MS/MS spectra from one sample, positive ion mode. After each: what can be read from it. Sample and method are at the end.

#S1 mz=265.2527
MAJOR: 55.055 [C4H7+] 67.055 [C5H7+ (C13H26O lost)] 69.070 [C5H9+ (C13H24O lost)] 81.070 [C6H9+ (C12H24O lost)] 83.086 [C6H11+ (C12H22O lost)] 95.086 [C7H11+ (C11H22O lost)] 97.101 [C7H13+ (C11H20O lost)] 109.101 [C8H13+ (C10H20O lost)] 111.117 [C8H15+ (C10H18O lost)] 121.101 [C9H13+ (C9H20O lost)] 135.117 [C10H15+ (C8H18O lost)] 247.242 [C18H31+ (H2O lost)] 265.253 [precursor]. MINOR: 57.070 [C4H9+] 71.086 [C5H11+ (C13H22O lost)] 79.054 [C6H7+ (C12H26O lost)] 93.070 [C7H9+ (C11H24O lost)] 97.065 [C6H9O+ (C12H24 lost)] 107.086 [C8H11+ (C10H22O lost)] 111.080 [C7H11O+ (C11H22 lost)] 123.117 [C9H15+ (C9H18O lost)] 137.133 [C10H17+ (C8H16O lost)] 139.112 [C9H15O+ (C9H18 lost)] 149.132 [C11H17+ (C7H16O lost)] 151.148 [C11H19+ (C7H14O lost)] 153.128 [C10H17O+ (C8H16 lost)] 163.148 [C12H19+ (C6H14O lost)] 165.164 [C12H21+ (C6H12O lost)].
Annotation: C18H34O2, seen as [M+H-H2O]+: FA 18:1. Retention 459 s.

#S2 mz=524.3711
MAJOR: 86.097 [C5H12N+] 104.107 [C5H14NO+] 184.074 [C5H15NO4P+]. MINOR: 60.081 [C3H10N+] 125.000 [C2H6O4P+] 524.371 [precursor].
Annotation: Lipid: LPC 18:0 (C26H54NO7P, [M+H]+). Retention 469 s.

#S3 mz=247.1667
MAJOR: 124.087 [C6H10N3+ (C6H9N3 lost)]. MINOR: 93.070 [C7H9+ (C5H10N6 lost)].
Annotation: Composition C12H19N6+; not identified further. Retention 482 s.

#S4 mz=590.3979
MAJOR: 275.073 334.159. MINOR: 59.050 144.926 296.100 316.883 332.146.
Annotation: No confident match or formula. Retention 483 s.

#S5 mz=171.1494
MAJOR: 72.045 [C3H6NO+ (C6H13N lost)] 83.086 [C6H11+ (C3H8N2O lost)] 89.071 [C3H9N2O+ (C6H10 lost)] 147.945 148.944 148.978 171.149 [precursor]. MINOR: 76.976 88.908 89.907 92.887 121.957 130.966 143.001.
Annotation: Ion C9H19N2O+, likely [M+H]+ of C9H18N2O; structure open. Retention 488 s.
Candidates for C9H18N2O [M+H]+, with the chance of each: 3-Cyclohexyl-1,1-dimethylurea, CN(C)C(=O)NC1CCCCC1 47% | not listed 53%

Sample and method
Sample origin: Mus musculus
Mass spectrometer: Q Exactive
Material: duodenum
Extract: methanol-water (1:1)
Method: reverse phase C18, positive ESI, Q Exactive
Study: ABX 3D Mouse Plates 1-16
